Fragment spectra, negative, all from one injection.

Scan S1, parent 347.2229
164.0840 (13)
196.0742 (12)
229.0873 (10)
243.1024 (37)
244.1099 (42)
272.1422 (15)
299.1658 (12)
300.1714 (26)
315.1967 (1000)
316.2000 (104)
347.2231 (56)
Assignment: Likely formula C21H32O4 ([M-H]-, ion C21H31O4-). Likely class: Prenol lipids. CE 27.5.
Structure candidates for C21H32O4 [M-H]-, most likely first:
  Taxodistine a, COC1c2cc(C(C)C)c(O)c(O)c2C2(C)CCCC(C)(C)C2C1O 19%
  none of these 81%
Peak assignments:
  347.2231 = C21H31O4- precursor
  315.1967 = C20H27O3- (CH4O lost)

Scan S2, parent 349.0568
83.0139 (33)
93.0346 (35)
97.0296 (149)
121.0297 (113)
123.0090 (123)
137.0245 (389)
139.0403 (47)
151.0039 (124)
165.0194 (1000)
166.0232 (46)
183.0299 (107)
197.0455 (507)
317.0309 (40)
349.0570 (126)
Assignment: Likely formula C16H14O9 ([M-H]-, ion C16H13O9-). CE 27.5.
Peak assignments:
  349.0570 = C16H13O9- precursor
  317.0309 = C15H9O8- (CH4O lost)
  197.0455 = C9H9O5-
  183.0299 = C8H7O5-
  165.0194 = C8H5O4-
  139.0403 = C7H7O3-
  137.0245 = C7H5O3-
  121.0297 = C7H5O2-
  97.0296 = C5H5O2-

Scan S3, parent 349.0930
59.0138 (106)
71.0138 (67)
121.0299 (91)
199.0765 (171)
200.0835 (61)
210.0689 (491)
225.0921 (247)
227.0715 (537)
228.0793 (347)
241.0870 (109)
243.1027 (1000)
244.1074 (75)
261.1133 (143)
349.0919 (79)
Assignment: Likely formula C17H18O8 ([M-H]-, ion C17H17O8-). CE 27.5.
Peak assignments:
  349.0919 = C17H17O8- precursor
  261.1133 = C15H17O4- (C2O4 lost)
  243.1027 = C15H15O3-
  241.0870 = C15H13O3-
  228.0793 = C14H12O3-•
  227.0715 = C14H11O3-
  225.0921 = C15H13O2-
  210.0689 = C14H10O2-•
  199.0765 = C13H11O2-
  121.0299 = C7H5O2-
  71.0138 = C3H3O2-
  59.0138 = C2H3O2-

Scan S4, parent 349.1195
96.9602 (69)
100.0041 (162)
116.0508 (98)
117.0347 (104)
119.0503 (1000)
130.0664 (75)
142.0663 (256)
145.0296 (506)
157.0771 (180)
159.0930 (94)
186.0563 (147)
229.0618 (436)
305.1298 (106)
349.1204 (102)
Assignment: The ion is C20H17N2O4-. CE 27.5.
Peak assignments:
  349.1204 = C20H17N2O4- precursor
  305.1298 = C19H17N2O2- (CO2 lost)
  229.0618 = C12H9N2O3-
  186.0563 = C11H8NO2-
  159.0930 = C10H11N2-
  157.0771 = C10H9N2-
  145.0296 = C9H5O2-
  142.0663 = C10H8N-
  130.0664 = C9H8N-
  119.0503 = C8H7O-
  117.0347 = C8H5O-
  116.0508 = C8H6N-
  100.0041 = C3H2NO3-

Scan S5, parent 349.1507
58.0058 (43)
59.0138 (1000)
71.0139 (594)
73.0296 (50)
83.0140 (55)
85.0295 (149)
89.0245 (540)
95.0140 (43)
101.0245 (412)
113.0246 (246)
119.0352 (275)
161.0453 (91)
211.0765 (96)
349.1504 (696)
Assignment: The ion is C15H25O9-. CE 27.5.
Peak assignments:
  349.1504 = C15H25O9- precursor
  161.0453 = C6H9O5-
  119.0352 = C4H7O4-
  113.0246 = C5H5O3-
  101.0245 = C4H5O3-
  95.0140 = C5H3O2-
  89.0245 = C3H5O3-
  85.0295 = C4H5O2-
  83.0140 = C4H3O2-
  73.0296 = C3H5O2-
  71.0139 = C3H3O2-
  59.0138 = C2H3O2-

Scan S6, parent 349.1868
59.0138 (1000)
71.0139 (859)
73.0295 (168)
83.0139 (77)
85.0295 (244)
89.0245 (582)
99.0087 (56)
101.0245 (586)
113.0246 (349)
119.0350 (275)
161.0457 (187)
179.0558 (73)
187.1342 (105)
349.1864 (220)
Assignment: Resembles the [M-H]- spectrum of 2-(6-hydroxy-2,6-dimethylocta-2,7-dienoxy)-6-(hydroxymethyl)oxane-3,4,5-triol (C=CC(C)(O)CCC=C(C)COC1OC(CO)C(O)C(O)C1O, m/z 331.1762); the precursor differs by +H2O. That gives C16H29O8-. Probably water added: a hydrated form, or a less dehydrated ion of the same compound; the site is not known. CE 27.5.
Peak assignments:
  349.1864 = C16H29O8- precursor
  187.1342 = C10H19O3-
  179.0558 = C6H11O6-
  161.0457 = C6H9O5-
  119.0350 = C4H7O4-
  113.0246 = C5H5O3-
  101.0245 = C4H5O3-
  99.0087 = C4H3O3-
  89.0245 = C3H5O3-
  85.0295 = C4H5O2-
  83.0139 = C4H3O2-
  73.0295 = C3H5O2-
  71.0139 = C3H3O2-
  59.0138 = C2H3O2-

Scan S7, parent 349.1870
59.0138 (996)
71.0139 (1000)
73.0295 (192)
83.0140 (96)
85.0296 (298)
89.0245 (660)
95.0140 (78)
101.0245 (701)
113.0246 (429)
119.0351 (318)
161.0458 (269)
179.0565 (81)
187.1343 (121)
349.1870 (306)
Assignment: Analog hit: 2-(6-hydroxy-2,6-dimethylocta-2,7-dienoxy)-6-(hydroxymethyl)oxane-3,4,5-triol | C=CC(C)(O)CCC=C(C)COC1OC(CO)C(O)C(O)C1O | [M-H]- | delta +18.0106 | +H2O. Ion formula C16H29O8-. Suggests water added: a hydrated form, or a less dehydrated ion of the same compound. CE 27.5.
Peak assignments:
  349.1870 = C16H29O8- precursor
  187.1343 = C10H19O3-
  179.0565 = C6H11O6-
  161.0458 = C6H9O5-
  119.0351 = C4H7O4-
  113.0246 = C5H5O3-
  101.0245 = C4H5O3-
  95.0140 = C5H3O2-
  89.0245 = C3H5O3-
  85.0296 = C4H5O2-
  83.0140 = C4H3O2-
  73.0295 = C3H5O2-
  71.0139 = C3H3O2-
  59.0138 = C2H3O2-

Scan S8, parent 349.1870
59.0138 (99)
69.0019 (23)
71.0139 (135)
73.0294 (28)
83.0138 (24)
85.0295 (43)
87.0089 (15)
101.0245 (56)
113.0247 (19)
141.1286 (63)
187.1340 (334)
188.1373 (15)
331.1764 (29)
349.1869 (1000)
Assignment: Likely formula C16H30O8 ([M-H]-, ion C16H29O8-). CE 27.5.
Structure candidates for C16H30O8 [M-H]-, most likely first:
  CCCCCCCCC(OC1OC(CO)C(O)C(O)C1O)C(=O)O (in silico) 16%
  none of these 84%
Peak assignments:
  349.1869 = C16H29O8- precursor
  331.1764 = C16H27O7- (H2O lost)
  187.1340 = C10H19O3-
  141.1286 = C9H17O-
  113.0247 = C5H5O3-
  101.0245 = C4H5O3-
  87.0089 = C3H3O3-
  85.0295 = C4H5O2-
  83.0138 = C4H3O2-
  73.0294 = C3H5O2-
  71.0139 = C3H3O2-
  59.0138 = C2H3O2-

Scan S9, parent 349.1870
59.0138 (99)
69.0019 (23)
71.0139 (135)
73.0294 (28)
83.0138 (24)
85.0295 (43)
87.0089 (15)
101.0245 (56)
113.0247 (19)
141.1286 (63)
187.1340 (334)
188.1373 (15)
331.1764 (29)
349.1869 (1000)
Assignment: Likely formula C16H30O8 ([M-H]-, ion C16H29O8-). CE 27.5.
Structure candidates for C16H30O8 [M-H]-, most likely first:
  CCCCCCCCC(OC1OC(CO)C(O)C(O)C1O)C(=O)O (in silico) 16%
  none of these 84%
Peak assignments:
  349.1869 = C16H29O8- precursor
  331.1764 = C16H27O7- (H2O lost)
  187.1340 = C10H19O3-
  141.1286 = C9H17O-
  113.0247 = C5H5O3-
  101.0245 = C4H5O3-
  87.0089 = C3H3O3-
  85.0295 = C4H5O2-
  83.0138 = C4H3O2-
  73.0294 = C3H5O2-
  71.0139 = C3H3O2-
  59.0138 = C2H3O2-

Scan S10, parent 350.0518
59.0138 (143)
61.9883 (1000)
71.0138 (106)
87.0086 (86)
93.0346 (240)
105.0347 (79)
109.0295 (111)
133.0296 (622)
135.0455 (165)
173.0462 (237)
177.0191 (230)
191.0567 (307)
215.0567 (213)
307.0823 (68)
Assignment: Level 4: C15H12NO9-. CE 27.5.
Peak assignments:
  177.0191 = C9H5O4-
  135.0455 = C8H7O2-
  133.0296 = C8H5O2-
  109.0295 = C6H5O2-
  105.0347 = C7H5O-
  93.0346 = C6H5O-
  87.0086 = C3H3O3-
  71.0138 = C3H3O2-
  59.0138 = C2H3O2-

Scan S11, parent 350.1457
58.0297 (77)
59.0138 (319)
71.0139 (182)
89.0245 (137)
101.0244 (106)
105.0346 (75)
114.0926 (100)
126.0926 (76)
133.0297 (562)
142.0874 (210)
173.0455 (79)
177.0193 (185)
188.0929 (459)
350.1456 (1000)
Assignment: Likely formula C14H25NO9 ([M-H]-, ion C14H24NO9-). CE 27.5.
Peak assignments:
  350.1456 = C14H24NO9- precursor
  188.0929 = C8H14NO4-
  177.0193 = C9H5O4-
  173.0455 = C7H9O5-
  142.0874 = C7H12NO2-
  133.0297 = C8H5O2-
  126.0926 = C7H12NO-
  114.0926 = C6H12NO-
  105.0346 = C7H5O-
  101.0244 = C4H5O3-
  89.0245 = C3H5O3-
  71.0139 = C3H3O2-
  59.0138 = C2H3O2-
  58.0297 = C2H4NO-

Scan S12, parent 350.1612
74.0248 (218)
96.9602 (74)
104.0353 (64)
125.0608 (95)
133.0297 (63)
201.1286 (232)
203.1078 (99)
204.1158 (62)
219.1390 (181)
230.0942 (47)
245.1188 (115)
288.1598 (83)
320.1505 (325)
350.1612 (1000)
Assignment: Likely formula C18H25NO6 ([M-H]-, ion C18H24NO6-). CE 27.5.
Structure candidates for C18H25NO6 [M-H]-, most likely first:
  CC(C=CC1(O)C(C)=CC(=O)CC1(C)C)=CC(=O)NC(CO)C(=O)O 13%
  none of these 87%
Peak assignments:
  350.1612 = C18H24NO6- precursor
  320.1505 = C17H22NO5- (CH2O lost)
  245.1188 = C15H17O3-
  219.1390 = C14H19O2-
  204.1158 = C13H16O2-•
  203.1078 = C13H15O2-
  201.1286 = C14H17O-
  133.0297 = C8H5O2-
  125.0608 = C7H9O2-
  104.0353 = C3H6NO3-
  74.0248 = C2H4NO2-

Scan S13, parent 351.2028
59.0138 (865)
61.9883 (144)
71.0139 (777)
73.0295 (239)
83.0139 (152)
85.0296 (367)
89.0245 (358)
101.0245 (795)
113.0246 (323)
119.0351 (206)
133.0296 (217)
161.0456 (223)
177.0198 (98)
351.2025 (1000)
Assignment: The ion is C16H31O8-. CE 27.5.
Peak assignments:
  351.2025 = C16H31O8- precursor
  161.0456 = C6H9O5-
  133.0296 = C8H5O2-
  119.0351 = C4H7O4-
  113.0246 = C5H5O3-
  101.0245 = C4H5O3-
  89.0245 = C3H5O3-
  85.0296 = C4H5O2-
  83.0139 = C4H3O2-
  73.0295 = C3H5O2-
  71.0139 = C3H3O2-
  59.0138 = C2H3O2-

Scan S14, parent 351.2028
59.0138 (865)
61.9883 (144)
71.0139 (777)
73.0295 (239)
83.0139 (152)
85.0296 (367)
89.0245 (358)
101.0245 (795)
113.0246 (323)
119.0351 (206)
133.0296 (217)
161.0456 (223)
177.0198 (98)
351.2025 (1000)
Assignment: The ion is C16H31O8-. CE 27.5.
Peak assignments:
  351.2025 = C16H31O8- precursor
  161.0456 = C6H9O5-
  133.0296 = C8H5O2-
  119.0351 = C4H7O4-
  113.0246 = C5H5O3-
  101.0245 = C4H5O3-
  89.0245 = C3H5O3-
  85.0296 = C4H5O2-
  83.0139 = C4H3O2-
  73.0295 = C3H5O2-
  71.0139 = C3H3O2-
  59.0138 = C2H3O2-

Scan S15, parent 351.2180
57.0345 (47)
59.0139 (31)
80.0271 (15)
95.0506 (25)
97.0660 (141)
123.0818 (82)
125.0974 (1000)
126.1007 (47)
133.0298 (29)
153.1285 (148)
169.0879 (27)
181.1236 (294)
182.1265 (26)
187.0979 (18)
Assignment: Likely formula C20H32O5 ([M-H]-, ion C20H31O5-). CE 27.5.
Peak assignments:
  181.1236 = C11H17O2-
  153.1285 = C10H17O-
  125.0974 = C8H13O-
  123.0818 = C8H11O-
  97.0660 = C6H9O-
  57.0345 = C3H5O-

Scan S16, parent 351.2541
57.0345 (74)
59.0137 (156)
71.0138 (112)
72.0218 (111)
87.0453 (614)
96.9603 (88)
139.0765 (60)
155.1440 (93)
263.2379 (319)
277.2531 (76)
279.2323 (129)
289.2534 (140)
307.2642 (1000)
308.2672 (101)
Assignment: Likely formula C21H36O4 ([M-H]-, ion C21H35O4-). CE 27.5.
Peak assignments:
  307.2642 = C20H35O2- (CO2 lost)
  289.2534 = C20H33O- (CH2O3 lost)
  263.2379 = C18H31O- (C3H4O3 lost)
  155.1440 = C10H19O-
  139.0765 = C8H11O2-
  87.0453 = C4H7O2-
  71.0138 = C3H3O2-
  59.0137 = C2H3O2-
  57.0345 = C3H5O-

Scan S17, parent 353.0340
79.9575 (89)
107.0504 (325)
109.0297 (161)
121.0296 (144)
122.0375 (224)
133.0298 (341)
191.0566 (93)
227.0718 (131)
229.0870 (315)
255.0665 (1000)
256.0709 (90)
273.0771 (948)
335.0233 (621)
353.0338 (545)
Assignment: Likely formula C15H14O8S ([M-H]-, ion C15H13O8S-). CE 27.5.
Peak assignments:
  353.0338 = C15H13O8S- precursor
  335.0233 = C15H11O7S- (H2O lost)
  273.0771 = C15H13O5- (SO3 lost)
  255.0665 = C15H11O4- (H2O4S lost)
  229.0870 = C14H13O3-
  227.0718 = C14H11O3-
  133.0298 = C8H5O2-
  122.0375 = C7H6O2-•
  121.0296 = C7H5O2-
  109.0297 = C6H5O2-
  107.0504 = C7H7O-

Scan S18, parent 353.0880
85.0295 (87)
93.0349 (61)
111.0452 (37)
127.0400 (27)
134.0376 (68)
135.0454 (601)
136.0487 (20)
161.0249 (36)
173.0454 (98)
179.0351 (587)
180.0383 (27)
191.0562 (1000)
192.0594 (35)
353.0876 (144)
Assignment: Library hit: Chlorogenic Acid; C16H18O9; [M-H]-; O=C(C=Cc1ccc(O)c(O)c1)OC1CC(O)(C(=O)O)CC(O)C1O. CE 27.5.
Peak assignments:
  353.0876 = C16H17O9- precursor
  191.0562 = C7H11O6- quinate
  179.0351 = C9H7O4- caffeate
  173.0454 = C7H9O5-
  161.0249 = C9H5O3-
  135.0454 = C8H7O2-
  127.0400 = C6H7O3-
  111.0452 = C6H7O2-
  93.0349 = C6H5O-
  85.0295 = C4H5O2-

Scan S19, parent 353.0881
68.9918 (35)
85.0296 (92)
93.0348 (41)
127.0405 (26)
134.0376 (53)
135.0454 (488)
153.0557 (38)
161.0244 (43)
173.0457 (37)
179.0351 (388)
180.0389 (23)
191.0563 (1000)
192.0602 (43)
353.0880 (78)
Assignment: Chlorogenic Acid, C16H18O9, [M-H]-, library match (level 2). SMILES O=C(C=Cc1ccc(O)c(O)c1)OC1CC(O)(C(=O)O)CC(O)C1O. CE 27.5.
Peak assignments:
  353.0880 = C16H17O9- precursor
  191.0563 = C7H11O6- quinate
  179.0351 = C9H7O4- caffeate
  173.0457 = C7H9O5-
  161.0244 = C9H5O3-
  135.0454 = C8H7O2-
  127.0405 = C6H7O3-
  93.0348 = C6H5O-
  85.0296 = C4H5O2-

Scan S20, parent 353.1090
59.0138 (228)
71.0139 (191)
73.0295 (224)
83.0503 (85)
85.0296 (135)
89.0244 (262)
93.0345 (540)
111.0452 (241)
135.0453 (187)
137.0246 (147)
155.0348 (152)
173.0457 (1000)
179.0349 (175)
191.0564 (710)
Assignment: Likely formula C13H22O11 ([M-H]-, ion C13H21O11-). Likely class: Organooxygen compounds. CE 27.5.
Structure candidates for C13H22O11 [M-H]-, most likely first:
  O=C(O)C1(O)CC(O)C(OC2OC(CO)C(O)C(O)C2O)C(O)C1 (in silico) 8%
  O=C(O)C1(OC2OC(CO)C(O)C(O)C2O)CC(O)C(O)C(O)C1 (in silico) 5%
  O=C(O)C1(O)CC(O)C(O)C(OC2OC(CO)C(O)C(O)C2O)C1 (in silico) 3%
  none of these 84%
Peak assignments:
  191.0564 = C7H11O6-
  179.0349 = C9H7O4-
  173.0457 = C7H9O5-
  155.0348 = C7H7O4-
  137.0246 = C7H5O3-
  135.0453 = C8H7O2-
  111.0452 = C6H7O2-
  93.0345 = C6H5O-
  89.0244 = C3H5O3-
  85.0296 = C4H5O2-
  83.0503 = C5H7O-
  73.0295 = C3H5O2-
  71.0139 = C3H3O2-
  59.0138 = C2H3O2-

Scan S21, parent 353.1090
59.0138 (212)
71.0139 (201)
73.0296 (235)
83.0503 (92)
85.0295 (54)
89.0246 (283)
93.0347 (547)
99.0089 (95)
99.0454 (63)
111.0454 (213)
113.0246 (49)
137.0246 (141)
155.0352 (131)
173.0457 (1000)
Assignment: Likely formula C13H22O11 ([M-H]-, ion C13H21O11-). Likely class: Organooxygen compounds. CE 27.5.
Structure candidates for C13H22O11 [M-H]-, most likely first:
  O=C(O)C1(O)CC(O)C(OC2OC(CO)C(O)C(O)C2O)C(O)C1 (in silico) 8%
  O=C(O)C1(OC2OC(CO)C(O)C(O)C2O)CC(O)C(O)C(O)C1 (in silico) 5%
  O=C(O)C1(O)CC(O)C(O)C(OC2OC(CO)C(O)C(O)C2O)C1 (in silico) 3%
  none of these 84%
Peak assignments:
  173.0457 = C7H9O5-
  155.0352 = C7H7O4-
  137.0246 = C7H5O3-
  113.0246 = C5H5O3-
  111.0454 = C6H7O2-
  99.0454 = C5H7O2-
  99.0089 = C4H3O3-
  93.0347 = C6H5O-
  89.0246 = C3H5O3-
  85.0295 = C4H5O2-
  83.0503 = C5H7O-
  73.0296 = C3H5O2-
  71.0139 = C3H3O2-
  59.0138 = C2H3O2-

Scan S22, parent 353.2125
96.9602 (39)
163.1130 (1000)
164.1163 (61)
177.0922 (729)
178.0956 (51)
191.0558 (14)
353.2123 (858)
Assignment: Likely formula C23H30O3 ([M-H]-, ion C23H29O3-). CE 27.5.
Structure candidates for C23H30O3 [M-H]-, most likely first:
  Cc1cc(Cc2cc(C)cc(C(C)(C)C=O)c2O)c(O)c(C(C)(C)C)c1 (in silico) 10%
  Cc1cc(C(C)(C)C)cc(Cc2cc(C(C)(C)C)cc(C=O)c2O)c1O 9%
  Cc1cc(Cc2cc(C=O)cc(C(C)(C)C)c2O)c(O)c(C(C)(C)C)c1 (in silico) 4%
  bis(3-tert-butyl-2-hydroxy-5-methylphenyl)methanone, Cc1cc(C(=O)c2cc(C)cc(C(C)(C)C)c2O)c(O)c(C(C)(C)C)c1 3%
  none of these 74%
Peak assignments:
  353.2123 = C23H29O3- precursor
  177.0922 = C11H13O2-
  163.1130 = C11H15O-

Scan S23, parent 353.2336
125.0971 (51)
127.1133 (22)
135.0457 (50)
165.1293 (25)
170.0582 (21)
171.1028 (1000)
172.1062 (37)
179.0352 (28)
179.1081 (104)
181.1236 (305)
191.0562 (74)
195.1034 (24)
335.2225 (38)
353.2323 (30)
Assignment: The ion is C20H33O5-. Likely class: Fatty Acyls. CE 27.5.
Peak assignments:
  353.2323 = C20H33O5- precursor
  181.1236 = C11H17O2-
  179.1081 = C11H15O2-
  171.1028 = C9H15O3-
  135.0457 = C8H7O2-
  125.0971 = C8H13O-

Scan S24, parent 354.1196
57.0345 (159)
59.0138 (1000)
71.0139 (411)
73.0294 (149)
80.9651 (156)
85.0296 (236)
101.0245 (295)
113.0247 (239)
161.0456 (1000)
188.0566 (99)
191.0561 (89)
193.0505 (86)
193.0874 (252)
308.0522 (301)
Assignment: The ion is C16H20NO8-. CE 27.5.
Structure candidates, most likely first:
  Prulaurasin, N#CC(OC1OC(CO)C(O)C(O)C1O)c1ccccc1 as [M+CH3COO]- 18%
  COc1ccc(C(C#N)OC2OC(CO)C(O)C(O)C2O)cc1OC as [M-H]- 7%
  CC(C#N)(OC1OC(CO)C(O)C(O)C1O)c1ccccc1 as [M+HCOO]- 4%
  none of these 71%
Peak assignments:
  193.0874 = C11H13O3-
  193.0505 = C10H9O4-
  191.0561 = C7H11O6-
  188.0566 = C7H10NO5-
  161.0456 = C6H9O5-
  113.0247 = C5H5O3-
  101.0245 = C4H5O3-
  85.0296 = C4H5O2-
  73.0294 = C3H5O2-
  71.0139 = C3H3O2-
  59.0138 = C2H3O2-
  57.0345 = C3H5O-

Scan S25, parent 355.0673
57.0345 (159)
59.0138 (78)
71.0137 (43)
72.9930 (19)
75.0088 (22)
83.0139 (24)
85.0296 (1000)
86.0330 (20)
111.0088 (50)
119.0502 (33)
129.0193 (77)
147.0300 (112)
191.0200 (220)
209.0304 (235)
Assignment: Tentative: Coumaroyl + C6H9O8 (C15H16O10, [M-H]-), O=C(C=Cc1ccc(O)cc1)OC(C(=O)O)C(O)C(O)C(O)C(=O)O, or a close isomer. CE 27.5.
Peak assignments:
  209.0304 = C6H9O8-
  191.0200 = C6H7O7-
  147.0300 = C5H7O5-
  129.0193 = C5H5O4-
  119.0502 = C8H7O-
  85.0296 = C4H5O2-

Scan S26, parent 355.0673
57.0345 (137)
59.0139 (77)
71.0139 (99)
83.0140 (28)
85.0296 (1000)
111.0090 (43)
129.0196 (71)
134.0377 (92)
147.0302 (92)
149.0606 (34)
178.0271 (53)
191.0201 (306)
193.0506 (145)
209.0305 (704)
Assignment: C15H16O10, [M-H]-: Coumaroyl + C6H9O8 or an isomer (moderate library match). O=C(C=Cc1ccc(O)cc1)OC(C(=O)O)C(O)C(O)C(O)C(=O)O. CE 27.5.
Peak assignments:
  209.0305 = C6H9O8-
  191.0201 = C6H7O7-
  147.0302 = C5H7O5-
  111.0090 = C5H3O3-
  85.0296 = C4H5O2-
  71.0139 = C3H3O2-
  59.0139 = C2H3O2-

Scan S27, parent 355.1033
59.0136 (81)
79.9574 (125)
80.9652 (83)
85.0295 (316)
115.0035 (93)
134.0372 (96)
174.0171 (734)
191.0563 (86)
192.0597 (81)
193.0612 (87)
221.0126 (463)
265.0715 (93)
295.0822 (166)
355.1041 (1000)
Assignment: The ion is C16H19O9-. CE 27.5.
Peak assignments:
  355.1041 = C16H19O9- precursor
  295.0822 = C14H15O7- (C2H4O2 lost)
  265.0715 = C13H13O6- (C3H6O3 lost)
  191.0563 = C7H11O6-
  174.0171 = C6H6O6-•
  134.0372 = C8H6O2-•
  115.0035 = C4H3O4-
  85.0295 = C4H5O2-
  59.0136 = C2H3O2-

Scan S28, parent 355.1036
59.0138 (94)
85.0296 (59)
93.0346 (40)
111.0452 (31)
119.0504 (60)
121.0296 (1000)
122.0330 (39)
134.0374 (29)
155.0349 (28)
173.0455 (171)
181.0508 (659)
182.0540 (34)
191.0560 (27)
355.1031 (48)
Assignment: Likely formula C16H20O9 ([M-H]-, ion C16H19O9-). CE 27.5.
Structure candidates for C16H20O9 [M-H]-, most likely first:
  O=C(CCc1ccc(O)c(O)c1)OC1CC(O)(C(=O)O)CC(O)C1O 15%
  O=C(CC(O)c1ccc(O)cc1)OC1CC(O)(C(=O)O)CC(O)C1O (in silico) 9%
  none of these 76%
Peak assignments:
  355.1031 = C16H19O9- precursor
  181.0508 = C9H9O4-
  173.0455 = C7H9O5-
  121.0296 = C7H5O2-
  119.0504 = C8H7O-
  93.0346 = C6H5O-
  85.0296 = C4H5O2-
  59.0138 = C2H3O2-

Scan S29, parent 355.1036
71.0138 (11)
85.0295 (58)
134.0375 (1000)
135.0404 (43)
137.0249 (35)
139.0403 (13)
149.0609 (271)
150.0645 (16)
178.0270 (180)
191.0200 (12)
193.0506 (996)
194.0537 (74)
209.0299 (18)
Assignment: Feruloyl Hexoside, COc1cc(C=CC(=O)OC2OC(CO)C(O)C(O)C2O)ccc1O or a close isomer (C16H20O9, [M-H]-). CE 27.5.
Structure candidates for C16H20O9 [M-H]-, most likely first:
  Feruloyl Hexoside, COc1cc(C=CC(=O)OC2OC(CO)C(O)C(O)C2O)ccc1O 41%
  none of these 59%
Peak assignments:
  193.0506 = C10H9O4-
  178.0270 = C9H6O4-•
  149.0609 = C9H9O2-
  134.0375 = C8H6O2-•
  85.0295 = C4H5O2-

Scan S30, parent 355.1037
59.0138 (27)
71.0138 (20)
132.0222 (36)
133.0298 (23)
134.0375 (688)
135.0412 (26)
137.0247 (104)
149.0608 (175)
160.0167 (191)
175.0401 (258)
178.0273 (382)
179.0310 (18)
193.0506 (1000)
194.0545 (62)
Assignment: Feruloyl Hexoside, COc1cc(C=CC(=O)OC2OC(CO)C(O)C(O)C2O)ccc1O or a close isomer (C16H20O9, [M-H]-). Likely class: Cinnamic acids and derivatives. CE 27.5.
Structure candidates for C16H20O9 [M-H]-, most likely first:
  Feruloyl Hexoside, COc1cc(C=CC(=O)OC2OC(CO)C(O)C(O)C2O)ccc1O 41%
  none of these 59%
Peak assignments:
  193.0506 = C10H9O4-
  178.0273 = C9H6O4-•
  175.0401 = C10H7O3-
  149.0608 = C9H9O2-
  137.0247 = C7H5O3-
  134.0375 = C8H6O2-•

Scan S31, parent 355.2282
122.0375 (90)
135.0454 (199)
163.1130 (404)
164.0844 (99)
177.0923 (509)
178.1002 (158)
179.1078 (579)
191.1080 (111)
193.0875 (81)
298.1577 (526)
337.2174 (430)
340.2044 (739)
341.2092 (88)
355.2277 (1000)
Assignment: Likely formula C23H32O3 ([M-H]-, ion C23H31O3-). CE 27.5.
Peak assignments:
  355.2277 = C23H31O3- precursor
  340.2044 = C22H28O3-•
  337.2174 = C23H29O2- (H2O lost)
  298.1577 = C19H22O3-•
  193.0875 = C11H13O3-
  191.1080 = C12H15O2-
  179.1078 = C11H15O2-
  178.1002 = C11H14O2-•
  177.0923 = C11H13O2-
  164.0844 = C10H12O2-•
  163.1130 = C11H15O-
  135.0454 = C8H7O2-
  122.0375 = C7H6O2-•

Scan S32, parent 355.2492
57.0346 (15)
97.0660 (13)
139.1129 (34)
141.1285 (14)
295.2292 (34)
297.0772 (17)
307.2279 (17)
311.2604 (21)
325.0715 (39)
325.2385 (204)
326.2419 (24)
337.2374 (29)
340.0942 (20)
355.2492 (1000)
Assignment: The ion is C20H35O5-. CE 27.5.
Peak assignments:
  355.2492 = C20H35O5- precursor
  325.2385 = C19H33O4- (CH2O lost)
  311.2604 = C19H35O3- (CO2 lost)
  307.2279 = C19H31O3- (CH4O2 lost)
  295.2292 = C18H31O3- (C2H4O2 lost)
  141.1285 = C9H17O-
  139.1129 = C9H15O-
  97.0660 = C6H9O-
  57.0346 = C3H5O-

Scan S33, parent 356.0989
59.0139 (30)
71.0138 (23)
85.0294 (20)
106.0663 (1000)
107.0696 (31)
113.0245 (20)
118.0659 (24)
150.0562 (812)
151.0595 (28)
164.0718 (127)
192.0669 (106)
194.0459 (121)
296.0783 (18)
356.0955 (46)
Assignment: Likely formula C15H19NO9 ([M-H]-, ion C15H18NO9-). CE 27.5.
Peak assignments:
  356.0955 = C15H18NO9- precursor
  194.0459 = C9H8NO4-
  192.0669 = C10H10NO3-
  164.0718 = C9H10NO2-
  150.0562 = C8H8NO2-
  106.0663 = C7H8N-

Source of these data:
Source given for the study: Schisandra chinensis
Instrument: Q Exactive
Study: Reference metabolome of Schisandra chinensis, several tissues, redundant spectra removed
